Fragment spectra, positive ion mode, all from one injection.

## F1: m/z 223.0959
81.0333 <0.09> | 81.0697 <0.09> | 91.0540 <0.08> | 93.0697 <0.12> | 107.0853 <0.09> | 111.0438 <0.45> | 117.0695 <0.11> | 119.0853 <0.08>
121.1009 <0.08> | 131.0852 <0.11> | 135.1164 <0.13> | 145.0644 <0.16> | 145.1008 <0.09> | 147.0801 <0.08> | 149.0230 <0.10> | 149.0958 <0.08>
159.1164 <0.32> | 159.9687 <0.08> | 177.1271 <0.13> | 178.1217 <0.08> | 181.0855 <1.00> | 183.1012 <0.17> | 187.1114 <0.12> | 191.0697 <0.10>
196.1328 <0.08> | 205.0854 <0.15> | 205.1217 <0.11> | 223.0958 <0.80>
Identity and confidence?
Composition C12H15O4+; not identified further. It comes off at 281 s.

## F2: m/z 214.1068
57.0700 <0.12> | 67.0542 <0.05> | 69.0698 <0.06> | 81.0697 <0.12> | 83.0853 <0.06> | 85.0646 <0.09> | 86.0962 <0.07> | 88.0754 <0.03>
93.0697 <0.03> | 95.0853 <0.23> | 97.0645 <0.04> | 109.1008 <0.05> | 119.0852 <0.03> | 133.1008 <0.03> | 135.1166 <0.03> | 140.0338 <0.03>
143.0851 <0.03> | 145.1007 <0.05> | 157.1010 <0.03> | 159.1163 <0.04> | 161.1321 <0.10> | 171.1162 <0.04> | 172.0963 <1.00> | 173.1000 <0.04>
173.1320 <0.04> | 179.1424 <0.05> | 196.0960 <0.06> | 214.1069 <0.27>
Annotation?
Peaks explained: 172.0963 C8H14NO3+, 95.0853 C7H11+, 57.0700 C4H9+. Composition C10H16NO4+; not identified further. Possibly formed in the source. It comes off at 305 s.

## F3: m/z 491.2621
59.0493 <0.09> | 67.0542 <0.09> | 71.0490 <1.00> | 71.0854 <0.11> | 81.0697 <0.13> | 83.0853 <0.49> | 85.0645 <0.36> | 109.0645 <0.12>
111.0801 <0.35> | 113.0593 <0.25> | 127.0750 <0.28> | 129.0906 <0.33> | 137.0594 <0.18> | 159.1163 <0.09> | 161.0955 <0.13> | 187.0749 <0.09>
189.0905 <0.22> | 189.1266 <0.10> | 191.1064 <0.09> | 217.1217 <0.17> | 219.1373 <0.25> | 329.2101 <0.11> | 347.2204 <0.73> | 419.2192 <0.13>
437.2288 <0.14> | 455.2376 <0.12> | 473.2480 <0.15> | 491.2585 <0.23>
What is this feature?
Composition C27H39O8+; not identified further. Likely class: Steroids and steroid derivatives. It comes off at 284 s.

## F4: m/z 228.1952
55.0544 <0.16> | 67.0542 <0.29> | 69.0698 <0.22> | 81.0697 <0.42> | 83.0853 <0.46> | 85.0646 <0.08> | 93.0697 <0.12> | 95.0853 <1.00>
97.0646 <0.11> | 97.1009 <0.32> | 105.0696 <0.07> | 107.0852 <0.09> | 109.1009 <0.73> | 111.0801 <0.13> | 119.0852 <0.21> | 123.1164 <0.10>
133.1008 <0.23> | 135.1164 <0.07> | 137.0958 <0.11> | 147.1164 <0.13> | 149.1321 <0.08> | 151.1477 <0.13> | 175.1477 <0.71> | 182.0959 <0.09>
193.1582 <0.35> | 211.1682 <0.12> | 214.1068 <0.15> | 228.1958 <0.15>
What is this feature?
Main product ions: 193.1582 C13H21O+, 175.1477 C13H19+, 109.1009 C8H13+, 95.0853 C7H11+, 83.0853 C6H11+, 81.0697 C6H9+. Composition C13H26NO2+; not identified further. Likely class: Fatty Acyls. It comes off at 292 s.

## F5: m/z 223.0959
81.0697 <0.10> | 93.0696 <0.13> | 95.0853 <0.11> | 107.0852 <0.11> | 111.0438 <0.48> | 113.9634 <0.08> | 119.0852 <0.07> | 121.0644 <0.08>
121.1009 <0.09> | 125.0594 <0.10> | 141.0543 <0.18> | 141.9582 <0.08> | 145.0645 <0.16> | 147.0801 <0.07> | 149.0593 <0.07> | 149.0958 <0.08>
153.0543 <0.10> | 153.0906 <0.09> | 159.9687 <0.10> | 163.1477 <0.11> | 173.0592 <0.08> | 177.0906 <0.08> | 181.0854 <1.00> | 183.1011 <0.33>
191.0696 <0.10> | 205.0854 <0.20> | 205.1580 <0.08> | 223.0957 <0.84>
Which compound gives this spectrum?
Main product ions: 205.0854 C12H13O3+, 181.0854 C10H13O3+, 141.0543 C7H9O3+, 111.0438 C6H7O2+. Composition C12H15O4+; not identified further. It comes off at 291 s.

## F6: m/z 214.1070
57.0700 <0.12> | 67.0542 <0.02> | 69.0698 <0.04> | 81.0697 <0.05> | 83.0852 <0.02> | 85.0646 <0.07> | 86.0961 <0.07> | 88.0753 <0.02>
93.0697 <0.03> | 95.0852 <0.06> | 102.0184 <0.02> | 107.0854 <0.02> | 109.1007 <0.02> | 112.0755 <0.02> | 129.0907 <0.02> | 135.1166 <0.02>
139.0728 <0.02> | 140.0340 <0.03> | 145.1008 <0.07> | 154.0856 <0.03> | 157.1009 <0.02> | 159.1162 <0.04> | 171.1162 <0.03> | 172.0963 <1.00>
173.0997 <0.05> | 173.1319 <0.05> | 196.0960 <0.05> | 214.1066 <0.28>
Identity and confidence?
Main product ions: 196.0960 C10H14NO3+, 172.0963 C8H14NO3+, 95.0852 C7H11+, 86.0961 C5H12N+, 85.0646 C5H9O+, 57.0700 C4H9+. Composition C10H16NO4+; not identified further. It comes off at 285 s.

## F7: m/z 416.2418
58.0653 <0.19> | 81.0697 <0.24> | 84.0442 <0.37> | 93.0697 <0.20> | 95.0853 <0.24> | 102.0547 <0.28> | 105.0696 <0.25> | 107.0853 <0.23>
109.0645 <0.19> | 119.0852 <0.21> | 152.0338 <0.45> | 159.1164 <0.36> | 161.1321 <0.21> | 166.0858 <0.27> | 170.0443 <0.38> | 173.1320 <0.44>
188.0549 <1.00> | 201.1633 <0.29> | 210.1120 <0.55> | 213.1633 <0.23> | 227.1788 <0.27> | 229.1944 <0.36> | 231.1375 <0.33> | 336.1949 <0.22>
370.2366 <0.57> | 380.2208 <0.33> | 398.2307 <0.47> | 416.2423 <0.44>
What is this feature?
Likely formula C24H33NO5 ([M+H]+, ion C24H34NO5+). It comes off at 293 s.

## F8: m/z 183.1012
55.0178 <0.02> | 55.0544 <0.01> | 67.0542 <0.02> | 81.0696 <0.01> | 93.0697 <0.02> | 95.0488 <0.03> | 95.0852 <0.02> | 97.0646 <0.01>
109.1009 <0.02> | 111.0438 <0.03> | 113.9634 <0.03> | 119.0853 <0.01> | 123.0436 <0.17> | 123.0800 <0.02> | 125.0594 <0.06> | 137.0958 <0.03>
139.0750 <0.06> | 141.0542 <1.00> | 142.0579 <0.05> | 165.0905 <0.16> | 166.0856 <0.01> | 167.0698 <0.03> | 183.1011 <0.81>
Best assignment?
Peaks explained: 165.0905 C10H13O2+, 141.0542 C7H9O3+, 139.0750 C8H11O2+, 125.0594 C7H9O2+, 123.0436 C7H7O2+, 95.0488 C6H7O+. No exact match. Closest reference: 2-Methyl-5-(prop-1-en-2-yl)cyclohex-3-enone, C=C(C)C1C=CC(C)C(=O)C1 ([M+H]+ 151.1117), shifted by +31.9898 (+O2). Ion C10H15O3+, neutral C10H14O3. Probably two more oxygens; the site is not known. The link is tentative. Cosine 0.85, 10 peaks. It comes off at 297 s.

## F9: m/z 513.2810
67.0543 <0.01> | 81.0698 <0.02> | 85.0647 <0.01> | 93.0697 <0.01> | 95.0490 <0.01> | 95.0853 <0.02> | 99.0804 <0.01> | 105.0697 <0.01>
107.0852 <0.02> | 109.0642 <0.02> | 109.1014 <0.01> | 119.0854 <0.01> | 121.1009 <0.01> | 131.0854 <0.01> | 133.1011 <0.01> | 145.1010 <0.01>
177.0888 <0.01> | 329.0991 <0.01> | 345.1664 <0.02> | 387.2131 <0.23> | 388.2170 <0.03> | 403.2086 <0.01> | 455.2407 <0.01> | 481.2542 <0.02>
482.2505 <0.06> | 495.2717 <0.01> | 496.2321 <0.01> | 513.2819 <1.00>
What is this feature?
Fragment formulas: 387.2131 C21H32NaO5+, 81.0698 C6H9+. Likely formula C28H42O7 ([M+Na]+, ion C28H42NaO7+). It comes off at 307 s.

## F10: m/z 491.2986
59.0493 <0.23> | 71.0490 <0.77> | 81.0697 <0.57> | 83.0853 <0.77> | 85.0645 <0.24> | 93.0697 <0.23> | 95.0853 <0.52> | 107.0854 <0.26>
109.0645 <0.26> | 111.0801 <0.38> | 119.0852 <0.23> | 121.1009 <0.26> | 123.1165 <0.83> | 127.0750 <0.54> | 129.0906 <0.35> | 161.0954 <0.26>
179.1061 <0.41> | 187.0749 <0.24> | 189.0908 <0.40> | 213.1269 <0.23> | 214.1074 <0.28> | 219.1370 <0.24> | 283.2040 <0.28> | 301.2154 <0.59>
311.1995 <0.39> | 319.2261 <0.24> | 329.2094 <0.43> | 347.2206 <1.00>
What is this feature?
Composition C28H43O7+; not identified further. This ion alone may not settle the call. It comes off at 298 s.

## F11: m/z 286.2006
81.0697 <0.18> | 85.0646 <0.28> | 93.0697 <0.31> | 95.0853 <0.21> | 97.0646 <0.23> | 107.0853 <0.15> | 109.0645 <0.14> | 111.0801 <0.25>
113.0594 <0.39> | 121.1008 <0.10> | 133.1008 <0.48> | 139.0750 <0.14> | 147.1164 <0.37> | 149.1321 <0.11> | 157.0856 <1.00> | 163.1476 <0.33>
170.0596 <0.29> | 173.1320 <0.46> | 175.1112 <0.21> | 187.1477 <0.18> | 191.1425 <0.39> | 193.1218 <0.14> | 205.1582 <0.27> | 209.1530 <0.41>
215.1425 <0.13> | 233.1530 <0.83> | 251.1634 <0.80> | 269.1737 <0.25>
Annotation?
Composition C15H28NO4+; not identified further. It comes off at 294 s.

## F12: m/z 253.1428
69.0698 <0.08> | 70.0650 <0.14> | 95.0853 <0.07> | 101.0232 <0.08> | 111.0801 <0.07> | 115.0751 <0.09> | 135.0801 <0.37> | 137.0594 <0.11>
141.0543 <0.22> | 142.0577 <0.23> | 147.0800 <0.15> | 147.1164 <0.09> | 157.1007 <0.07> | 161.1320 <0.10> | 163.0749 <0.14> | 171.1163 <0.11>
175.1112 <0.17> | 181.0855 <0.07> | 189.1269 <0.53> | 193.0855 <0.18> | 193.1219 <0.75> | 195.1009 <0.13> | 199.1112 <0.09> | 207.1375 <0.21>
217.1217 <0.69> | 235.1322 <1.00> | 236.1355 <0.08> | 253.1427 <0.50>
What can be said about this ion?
Peaks explained: 235.1322 C14H19O3+, 217.1217 C14H17O2+, 193.1219 C12H17O2+, 189.1269 C13H17O+, 141.0543 C7H9O3+, 135.0801 C9H11O+. Best formula C14H20O4 as [M+H]+; not identified further. It comes off at 295 s.

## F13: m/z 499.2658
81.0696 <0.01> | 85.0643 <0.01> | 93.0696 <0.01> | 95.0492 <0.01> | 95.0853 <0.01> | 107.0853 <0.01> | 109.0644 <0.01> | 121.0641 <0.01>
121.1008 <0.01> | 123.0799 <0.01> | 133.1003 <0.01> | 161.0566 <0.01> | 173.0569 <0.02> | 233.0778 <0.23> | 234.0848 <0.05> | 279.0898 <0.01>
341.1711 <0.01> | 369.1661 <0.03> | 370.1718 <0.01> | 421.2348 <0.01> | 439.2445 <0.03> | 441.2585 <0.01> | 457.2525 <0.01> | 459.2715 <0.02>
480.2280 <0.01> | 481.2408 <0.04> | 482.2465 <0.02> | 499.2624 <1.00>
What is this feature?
Likely formula C27H40O7 ([M+Na]+, ion C27H40NaO7+). It comes off at 282 s.

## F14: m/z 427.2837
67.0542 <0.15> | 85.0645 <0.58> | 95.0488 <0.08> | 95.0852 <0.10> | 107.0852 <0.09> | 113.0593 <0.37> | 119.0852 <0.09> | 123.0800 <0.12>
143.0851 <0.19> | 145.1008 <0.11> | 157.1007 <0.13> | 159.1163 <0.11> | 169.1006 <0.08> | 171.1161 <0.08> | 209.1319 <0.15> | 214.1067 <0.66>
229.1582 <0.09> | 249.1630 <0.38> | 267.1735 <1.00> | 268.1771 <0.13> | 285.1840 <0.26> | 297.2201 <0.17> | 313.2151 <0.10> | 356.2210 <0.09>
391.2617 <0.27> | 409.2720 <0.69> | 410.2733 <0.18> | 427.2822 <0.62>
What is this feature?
Composition C27H39O4+; not identified further. Likely class: Steroids and steroid derivatives. It comes off at 292 s.

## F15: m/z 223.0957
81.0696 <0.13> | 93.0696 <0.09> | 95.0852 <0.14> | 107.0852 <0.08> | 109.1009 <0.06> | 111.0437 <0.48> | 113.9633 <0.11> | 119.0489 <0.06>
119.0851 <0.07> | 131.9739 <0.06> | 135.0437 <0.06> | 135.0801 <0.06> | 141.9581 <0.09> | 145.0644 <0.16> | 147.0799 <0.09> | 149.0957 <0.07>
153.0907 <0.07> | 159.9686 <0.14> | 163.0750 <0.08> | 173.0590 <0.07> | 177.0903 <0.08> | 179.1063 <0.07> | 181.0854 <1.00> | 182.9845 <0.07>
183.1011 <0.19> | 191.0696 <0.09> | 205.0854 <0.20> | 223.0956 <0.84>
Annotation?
Composition C12H15O4+; not identified further. It comes off at 307 s.

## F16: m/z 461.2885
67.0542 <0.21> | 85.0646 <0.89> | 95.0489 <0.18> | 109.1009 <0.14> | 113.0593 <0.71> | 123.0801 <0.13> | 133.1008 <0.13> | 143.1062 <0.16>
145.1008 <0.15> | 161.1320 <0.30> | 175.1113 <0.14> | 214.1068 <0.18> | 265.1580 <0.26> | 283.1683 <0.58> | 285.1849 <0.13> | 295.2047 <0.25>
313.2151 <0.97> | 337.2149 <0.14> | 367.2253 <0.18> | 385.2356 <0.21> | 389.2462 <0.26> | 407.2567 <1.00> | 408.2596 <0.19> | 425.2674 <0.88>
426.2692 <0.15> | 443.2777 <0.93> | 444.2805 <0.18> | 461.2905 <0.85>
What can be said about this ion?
Fragments: 407.2567 C27H35O3+, 313.2151 C21H29O2+. Composition C27H41O6+; not identified further. It comes off at 299 s.

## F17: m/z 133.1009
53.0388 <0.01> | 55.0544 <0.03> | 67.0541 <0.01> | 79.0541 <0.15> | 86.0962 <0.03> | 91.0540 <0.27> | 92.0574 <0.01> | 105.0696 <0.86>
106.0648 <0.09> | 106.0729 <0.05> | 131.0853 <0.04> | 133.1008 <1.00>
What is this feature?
Composition C10H13+; not identified further. It comes off at 284 s.

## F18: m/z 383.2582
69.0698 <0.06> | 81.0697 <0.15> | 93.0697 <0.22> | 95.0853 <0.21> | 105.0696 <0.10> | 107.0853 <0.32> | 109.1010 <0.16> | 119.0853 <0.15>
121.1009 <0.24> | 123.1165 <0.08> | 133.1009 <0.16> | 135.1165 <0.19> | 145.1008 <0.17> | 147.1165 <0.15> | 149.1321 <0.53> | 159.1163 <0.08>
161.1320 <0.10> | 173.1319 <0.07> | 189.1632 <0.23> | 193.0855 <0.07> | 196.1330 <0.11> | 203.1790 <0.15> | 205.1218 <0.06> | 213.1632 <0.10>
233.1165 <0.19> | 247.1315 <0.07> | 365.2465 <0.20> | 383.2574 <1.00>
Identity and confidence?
Assigned ions: 149.1321 C11H17+, 107.0853 C8H11+. Composition C25H35O3+; not identified further. It comes off at 301 s.

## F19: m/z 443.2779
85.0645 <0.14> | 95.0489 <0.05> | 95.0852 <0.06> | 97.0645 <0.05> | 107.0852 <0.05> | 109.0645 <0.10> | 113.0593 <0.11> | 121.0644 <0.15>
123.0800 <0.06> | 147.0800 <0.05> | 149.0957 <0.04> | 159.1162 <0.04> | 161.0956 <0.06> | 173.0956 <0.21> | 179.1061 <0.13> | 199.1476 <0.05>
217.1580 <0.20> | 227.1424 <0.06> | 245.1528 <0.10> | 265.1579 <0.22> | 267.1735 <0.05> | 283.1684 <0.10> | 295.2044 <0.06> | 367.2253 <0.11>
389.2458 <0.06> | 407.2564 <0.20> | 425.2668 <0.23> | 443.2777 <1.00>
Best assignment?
Fragment formulas: 425.2668 C27H37O4+, 407.2564 C27H35O3+, 265.1579 C19H21O+, 217.1580 C15H21O+, 173.0956 C12H13O+, 121.0644 C8H9O+. Composition C27H39O5+; not identified further. It comes off at 305 s.

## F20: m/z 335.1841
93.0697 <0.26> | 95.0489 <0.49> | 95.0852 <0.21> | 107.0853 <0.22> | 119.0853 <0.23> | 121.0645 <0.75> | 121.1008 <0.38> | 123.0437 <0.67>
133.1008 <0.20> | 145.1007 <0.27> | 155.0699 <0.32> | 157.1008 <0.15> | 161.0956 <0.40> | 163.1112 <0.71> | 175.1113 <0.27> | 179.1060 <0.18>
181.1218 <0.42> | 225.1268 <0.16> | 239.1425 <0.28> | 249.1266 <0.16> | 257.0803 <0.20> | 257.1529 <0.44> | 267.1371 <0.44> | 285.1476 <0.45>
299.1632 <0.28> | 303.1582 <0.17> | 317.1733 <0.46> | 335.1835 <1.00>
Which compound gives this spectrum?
Composition C19H27O5+; not identified further. It comes off at 291 s.

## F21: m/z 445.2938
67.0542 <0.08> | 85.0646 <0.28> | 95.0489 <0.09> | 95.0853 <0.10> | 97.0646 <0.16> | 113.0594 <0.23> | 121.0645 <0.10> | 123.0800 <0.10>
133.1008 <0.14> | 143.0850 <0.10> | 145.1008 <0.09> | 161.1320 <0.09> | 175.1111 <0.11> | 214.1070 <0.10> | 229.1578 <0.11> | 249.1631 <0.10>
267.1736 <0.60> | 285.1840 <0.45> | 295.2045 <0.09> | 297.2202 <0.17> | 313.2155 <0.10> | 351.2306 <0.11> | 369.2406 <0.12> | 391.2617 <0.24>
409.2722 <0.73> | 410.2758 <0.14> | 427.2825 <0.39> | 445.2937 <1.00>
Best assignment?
Fragments: 409.2722 C27H37O3+, 285.1840 C19H25O2+, 267.1736 C19H23O+. Composition C27H41O5+; not identified further. It comes off at 299 s.

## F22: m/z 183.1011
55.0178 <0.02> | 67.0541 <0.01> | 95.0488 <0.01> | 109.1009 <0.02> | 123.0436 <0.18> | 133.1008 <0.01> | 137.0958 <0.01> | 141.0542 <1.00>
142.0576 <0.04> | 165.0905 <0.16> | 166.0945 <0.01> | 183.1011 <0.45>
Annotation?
Composition C10H15O3+; not identified further. It comes off at 286 s.

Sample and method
Source: Alternaria
MS platform: Q Exactive
Sample: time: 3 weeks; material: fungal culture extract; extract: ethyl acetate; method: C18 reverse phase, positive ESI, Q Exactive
Study: Chemical and Genetic Fungal Diversity
Tags: LCMS, ALTERNARIA
Repository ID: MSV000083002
